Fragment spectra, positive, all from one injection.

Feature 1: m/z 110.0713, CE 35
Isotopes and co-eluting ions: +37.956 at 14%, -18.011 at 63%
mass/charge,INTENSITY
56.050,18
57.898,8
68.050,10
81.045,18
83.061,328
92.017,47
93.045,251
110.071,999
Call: Likely formula C5H7N3 ([M+H]+, ion C5H8N3+). RT 436 s.
Peak formulas, by exact mass: 56.050 C3H6N+; 81.045 C4H5N2+; 83.061 C4H7N2+; 93.045 C5H5N2+; 110.071 precursor
Ranked candidates for C5H7N3 [M+H]+: 0.07 2-(1H-imidazol-5-yl)ethenamine, NC=Cc1cnc[nH]1; 0.04 3,4-diaminopyridine, N=c1cc[nH]cc1N; 0.89 none of these

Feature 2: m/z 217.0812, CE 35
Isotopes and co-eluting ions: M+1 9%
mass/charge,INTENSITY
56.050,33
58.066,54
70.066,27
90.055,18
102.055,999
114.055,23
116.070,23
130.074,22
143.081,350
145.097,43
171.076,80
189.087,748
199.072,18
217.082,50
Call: Likely formula C8H12N2O5 ([M+H]+, ion C8H13N2O5+). Likely class: Carboxylic acids and derivatives. RT 479 s.
Peak formulas, by exact mass: 58.066 C3H8N+; 102.055 C4H8NO2+; 143.081 C6H11N2O2+; 145.097 C6H13N2O2+; 171.076 C7H11N2O3+; 189.087 C7H13N2O4+; 217.082 precursor
Ranked candidates: 0.19 2-[4-(carboxymethyl)-3-oxopiperazin-1-yl]acetic acid, O=C(O)CN1CCN(CC(=O)O)C(=O)C1 as [M+H]+; 0.13 Ethylenediaminetriacetic acid, O=C(O)CNCCN(CC(=O)O)CC(=O)O as [M+H-H2O]+; 0.03 CC(C(=O)O)N1CC(C(=O)O)NCC1=O as [M+H]+ (in silico); 0.65 none of these

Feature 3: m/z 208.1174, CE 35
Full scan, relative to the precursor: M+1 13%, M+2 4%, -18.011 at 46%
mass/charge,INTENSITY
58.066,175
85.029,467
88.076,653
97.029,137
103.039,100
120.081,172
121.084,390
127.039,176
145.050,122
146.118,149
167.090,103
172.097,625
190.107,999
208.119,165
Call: Likely formula C8H17NO5 ([M+H]+, ion C8H18NO5+). Likely class: Organooxygen compounds. RT 232 s.
Peak formulas, by exact mass: 58.066 C3H8N+; 85.029 C4H5O2+; 88.076 C4H10NO+; 97.029 C5H5O2+; 103.039 C4H7O3+; 127.039 C6H7O3+; 145.050 C6H9O4+; 146.118 C7H16NO2+; 172.097 C8H14NO3+; 190.107 C8H16NO4+; 208.119 precursor
Ranked candidates for C8H17NO5 [M+H]+: 0.15 2-(ethylamino)-6-(hydroxymethyl)oxane-3,4,5-triol, CCNC1OC(CO)C(O)C(O)C1O; 0.09 3-(ethylamino)-6-(hydroxymethyl)oxane-2,4,5-triol, CCNC1C(O)OC(CO)C(O)C1O; 0.05 2-(ethylamino)-3,4,5,6-tetrahydroxyhexanal, CCNC(C=O)C(O)C(O)C(O)CO; 0.71 none of these

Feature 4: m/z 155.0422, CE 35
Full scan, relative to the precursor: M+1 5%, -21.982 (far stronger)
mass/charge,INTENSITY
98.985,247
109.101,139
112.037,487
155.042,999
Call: Likely formula C4H8N2O3 ([M+Na]+, ion C4H8N2NaO3+). RT 360 s.
Peak formulas, by exact mass: 112.037 C3H7NNaO2+; 155.042 precursor
Ranked candidates for C4H8N2O3 [M+Na]+: 0.11 2-(carbamoylamino)propanoic acid, CC(NC(N)=O)C(=O)O; 0.05 N-Carbamoylsarcosine, CN(CC(=O)O)C(N)=O; 0.84 none of these

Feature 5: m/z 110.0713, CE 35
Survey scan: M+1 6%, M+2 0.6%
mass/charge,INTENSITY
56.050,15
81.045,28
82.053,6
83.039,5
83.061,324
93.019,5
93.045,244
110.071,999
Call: Likely formula C5H7N3 ([M+H]+, ion C5H8N3+). RT 412 s.
Peak formulas, by exact mass: 56.050 C3H6N+; 81.045 C4H5N2+; 83.061 C4H7N2+; 93.045 C5H5N2+; 110.071 precursor
Ranked candidates for C5H7N3 [M+H]+: 0.07 2-(1H-imidazol-5-yl)ethenamine, NC=Cc1cnc[nH]1; 0.04 3,4-diaminopyridine, N=c1cc[nH]cc1N; 0.89 none of these

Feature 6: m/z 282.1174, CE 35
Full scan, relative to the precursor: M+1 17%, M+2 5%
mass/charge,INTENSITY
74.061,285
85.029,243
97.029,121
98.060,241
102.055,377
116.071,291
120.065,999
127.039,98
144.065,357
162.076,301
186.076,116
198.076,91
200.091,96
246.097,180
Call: Likely formula C10H19NO8 ([M+H]+, ion C10H20NO8+). RT 400 s.
Peak formulas, by exact mass: 74.061 C3H8NO+; 85.029 C4H5O2+; 97.029 C5H5O2+; 98.060 C5H8NO+; 102.055 C4H8NO2+; 116.071 C5H10NO2+; 120.065 C4H10NO3+; 127.039 C6H7O3+; 144.065 C6H10NO3+; 162.076 C6H12NO4+; 186.076 C8H12NO4+; 198.076 C9H12NO4+; 200.091 C9H14NO4+; 246.097 C10H16NO6+
Ranked candidates for C10H19NO8 [M+H]+: 0.17 CC(O)C(NC1OC(CO)C(O)C(O)C1O)C(=O)O; 0.10 O-(alpha-mannosyl)-threonine, CC(OC1OC(CO)C(O)C(O)C1O)C(N)C(=O)O; 0.05 CC(O)C(NC1(CO)OC(CO)C(O)C1O)C(=O)O; 0.68 none of these

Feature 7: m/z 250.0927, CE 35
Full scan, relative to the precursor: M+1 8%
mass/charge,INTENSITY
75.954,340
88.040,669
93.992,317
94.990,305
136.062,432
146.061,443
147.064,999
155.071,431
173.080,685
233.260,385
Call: Ion formula C10H12N5O3+; adduct and structure open. Another ion of the same compound would help confirm this. RT 179 s.
Peak formulas, by exact mass: 88.040 C3H6NO2+; 93.992 C4NO2+; 136.062 C5H6N5+

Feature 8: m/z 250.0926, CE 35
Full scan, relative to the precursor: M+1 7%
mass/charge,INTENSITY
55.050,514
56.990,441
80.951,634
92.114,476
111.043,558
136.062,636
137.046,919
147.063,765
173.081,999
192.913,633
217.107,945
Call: Ion formula C10H12N5O3+; adduct and structure open. Another ion of the same compound would help confirm this. RT 204 s.
Peak formulas, by exact mass: 111.043 C6H7O2+; 136.062 C5H6N5+; 137.046 C5H5N4O+; 173.081 C9H9N4+

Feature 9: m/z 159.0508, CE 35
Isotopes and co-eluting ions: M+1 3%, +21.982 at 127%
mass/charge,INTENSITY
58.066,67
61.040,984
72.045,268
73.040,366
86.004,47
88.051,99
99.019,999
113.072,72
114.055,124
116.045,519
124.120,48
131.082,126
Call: Level 2: Allantoin | C4H6N4O3 | [M+H]+ | NC(=O)NC1NC(=O)NC1=O Ambiguous: allantonin (NC(=O)Nc1[nH]c(=O)[nH]c1O) fits too. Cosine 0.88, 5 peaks. RT 406 s.
Peak formulas, by exact mass: 72.045 C3H6NO+; 73.040 C2H5N2O+; 99.019 C3H3N2O2+; 116.045 C3H6N3O2+

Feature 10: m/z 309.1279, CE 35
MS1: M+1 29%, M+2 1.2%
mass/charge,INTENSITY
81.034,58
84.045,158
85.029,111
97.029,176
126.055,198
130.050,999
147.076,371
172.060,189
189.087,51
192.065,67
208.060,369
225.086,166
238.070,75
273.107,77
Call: Likely formula C11H20N2O8 ([M+H]+, ion C11H21N2O8+). Likely class: Carboxylic acids and derivatives. RT 424 s.
Peak formulas, by exact mass: 81.034 C5H5O+; 84.045 C4H6NO+; 85.029 C4H5O2+; 97.029 C5H5O2+; 126.055 C6H8NO2+; 130.050 C5H8NO3+; 147.076 C5H11N2O3+; 172.060 C7H10NO4+; 189.087 C7H13N2O4+; 192.065 C10H10NO3+; 208.060 C10H10NO4+; 225.086 C10H13N2O4+; 238.070 C11H12NO5+; 273.107 C11H17N2O6+
Ranked candidates for C11H20N2O8 [M+H]+: 0.12 NC(=O)CCC(NCC1(O)OCC(O)C(O)C1O)C(=O)O; 0.10 NC(=O)CCC(NCC(=O)C(O)C(O)C(O)CO)C(=O)O; 0.09 NC(=O)CCC(NC(C=O)C(O)C(O)C(O)CO)C(=O)O (in silico); 0.05 NC(=O)CCC(NC1OC(CO)C(O)C(O)C1O)C(=O)O; 0.64 none of these

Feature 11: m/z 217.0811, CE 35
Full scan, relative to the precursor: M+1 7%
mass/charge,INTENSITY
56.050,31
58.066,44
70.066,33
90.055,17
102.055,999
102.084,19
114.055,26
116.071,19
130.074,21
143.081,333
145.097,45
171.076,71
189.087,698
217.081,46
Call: Likely formula C8H12N2O5 ([M+H]+, ion C8H13N2O5+). RT 455 s.
Peak formulas, by exact mass: 58.066 C3H8N+; 102.055 C4H8NO2+; 143.081 C6H11N2O2+; 145.097 C6H13N2O2+; 171.076 C7H11N2O3+; 189.087 C7H13N2O4+; 217.081 precursor
Ranked candidates: 0.19 2-[4-(carboxymethyl)-3-oxopiperazin-1-yl]acetic acid, O=C(O)CN1CCN(CC(=O)O)C(=O)C1 as [M+H]+; 0.13 Ethylenediaminetriacetic acid, O=C(O)CNCCN(CC(=O)O)CC(=O)O as [M+H-H2O]+; 0.03 CC(C(=O)O)N1CC(C(=O)O)NCC1=O as [M+H]+ (in silico); 0.65 none of these

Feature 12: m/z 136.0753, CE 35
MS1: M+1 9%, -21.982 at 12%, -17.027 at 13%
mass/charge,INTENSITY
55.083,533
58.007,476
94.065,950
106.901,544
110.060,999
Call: Ion formula C8H10NO+; adduct and structure open. RT 357 s.
Peak formulas, by exact mass: 94.065 C6H8N+; 110.060 C6H8NO+

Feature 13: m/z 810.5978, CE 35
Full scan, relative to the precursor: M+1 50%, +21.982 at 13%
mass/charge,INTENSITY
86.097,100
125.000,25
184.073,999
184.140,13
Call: Likely formula C46H84NO8P ([M+H]+, ion C46H85NO8P+). Likely class: Glycerophospholipids. RT 194 s.
Peak formulas, by exact mass: 86.097 C5H12N+; 184.073 C5H15NO4P+

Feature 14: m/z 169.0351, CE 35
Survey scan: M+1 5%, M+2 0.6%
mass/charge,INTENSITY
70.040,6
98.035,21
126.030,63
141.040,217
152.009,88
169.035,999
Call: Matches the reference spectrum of Uric acid. Formula C5H4N4O3, ion [M+H]+, structure c1(=O)[nH]c(=O)[nH]c2[nH]c(=O)[nH]c12. Isomers are not excluded. (Imidazopyrimidines). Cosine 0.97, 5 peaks. RT 395 s.
Peak formulas, by exact mass: 98.035 C3H4N3O+; 126.030 C4H4N3O2+; 141.040 C4H5N4O2+; 169.035 precursor

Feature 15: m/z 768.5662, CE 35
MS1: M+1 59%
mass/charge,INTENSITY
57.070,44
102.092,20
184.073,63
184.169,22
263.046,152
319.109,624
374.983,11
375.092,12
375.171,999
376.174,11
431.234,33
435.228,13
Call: Not annotated. RT 99 s.

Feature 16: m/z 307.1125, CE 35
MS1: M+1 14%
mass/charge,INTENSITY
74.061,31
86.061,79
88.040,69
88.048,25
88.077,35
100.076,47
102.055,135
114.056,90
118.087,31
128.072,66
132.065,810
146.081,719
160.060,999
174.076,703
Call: Likely formula C11H18N2O8 ([M+H]+, ion C11H19N2O8+). Likely class: Carboxylic acids and derivatives. RT 533 s.
Peak formulas, by exact mass: 88.040 C3H6NO2+; 100.076 C5H10NO+; 102.055 C4H8NO2+; 128.072 C6H10NO2+; 132.065 C5H10NO3+; 146.081 C6H12NO3+; 160.060 C6H10NO4+; 174.076 C7H12NO4+
Ranked candidates for C11H18N2O8 [M+H]+: 0.14 CC(C(=O)O)N(CCN(CC(=O)O)CC(=O)O)CC(=O)O; 0.04 COC(=O)CN(CCN(CC(=O)O)CC(=O)O)CC(=O)O (in silico); 0.03 CC(CN(CC(=O)O)CC(=O)O)N(CC(=O)O)CC(=O)O; 0.79 none of these

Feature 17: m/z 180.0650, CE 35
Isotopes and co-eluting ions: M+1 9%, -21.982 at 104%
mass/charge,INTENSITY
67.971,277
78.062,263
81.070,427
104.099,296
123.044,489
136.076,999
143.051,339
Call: Ion formula C9H10NO3+; adduct and structure open. RT 185 s.
Peak formulas, by exact mass: 81.070 C6H9+; 123.044 C7H7O2+; 136.076 C8H10NO+

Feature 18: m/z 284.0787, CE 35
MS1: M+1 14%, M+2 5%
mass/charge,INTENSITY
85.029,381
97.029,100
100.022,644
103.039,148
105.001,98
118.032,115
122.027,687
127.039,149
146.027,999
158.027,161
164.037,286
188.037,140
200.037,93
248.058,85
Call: Likely formula C9H17NO7S ([M+H]+, ion C9H18NO7S+). RT 421 s.
Peak formulas, by exact mass: 85.029 C4H5O2+; 97.029 C5H5O2+; 100.022 C4H6NS+; 103.039 C4H7O3+; 105.001 C3H5O2S+; 118.032 C4H8NOS+; 122.027 C3H8NO2S+; 127.039 C6H7O3+; 146.027 C5H8NO2S+; 158.027 C6H8NO2S+; 164.037 C5H10NO3S+; 188.037 C7H10NO3S+; 200.037 C8H10NO3S+; 248.058 C9H14NO5S+
Ranked candidates for C9H17NO7S [M+H]+: 0.16 O=C(O)C1CSC(C(O)C(O)C(O)C(O)CO)N1; 0.04 O=C(O)C(CS)NC1OC(CO)C(O)C(O)C1O; 0.04 O=CC(NC(CS)C(=O)O)C(O)C(O)C(O)CO; 0.76 none of these

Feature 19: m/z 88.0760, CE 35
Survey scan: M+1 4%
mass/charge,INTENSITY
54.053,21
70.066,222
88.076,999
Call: Ion formula C4H10NO+; adduct and structure open. Possibly formed in the source. RT 25 s.
Peak formulas, by exact mass: 70.066 C4H8N+; 88.076 precursor

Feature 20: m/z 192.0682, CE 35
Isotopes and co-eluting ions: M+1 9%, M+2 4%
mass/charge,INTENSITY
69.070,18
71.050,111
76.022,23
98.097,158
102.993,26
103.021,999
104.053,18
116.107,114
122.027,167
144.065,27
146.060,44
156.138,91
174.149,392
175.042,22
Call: Likely formula C7H13NO3S ([M+H]+, ion C7H14NO3S+). RT 236 s.
Peak formulas, by exact mass: 71.050 C4H7O+; 98.097 C6H12N+; 103.021 C4H7OS+; 116.107 C6H14NO+; 122.027 C3H8NO2S+
Ranked candidates for C7H13NO3S [M+H]+: 0.18 CC(=O)CCSCC(N)C(=O)O (in silico); 0.07 2-amino-3-(4-oxobutan-2-ylsulfanyl)propanoic acid, CC(CC=O)SCC(N)C(=O)O; 0.75 none of these

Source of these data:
Organism: Mus musculus
Instrument: Thermo Q Exactive Orbitrap
Sample metadata: time: embryonic day 15; genotype: wild type dam; material: maternal serum; treatment: 13C-glucose infusion of dam for 3 hours; health: normal pregnancy (euglycemic)
Project: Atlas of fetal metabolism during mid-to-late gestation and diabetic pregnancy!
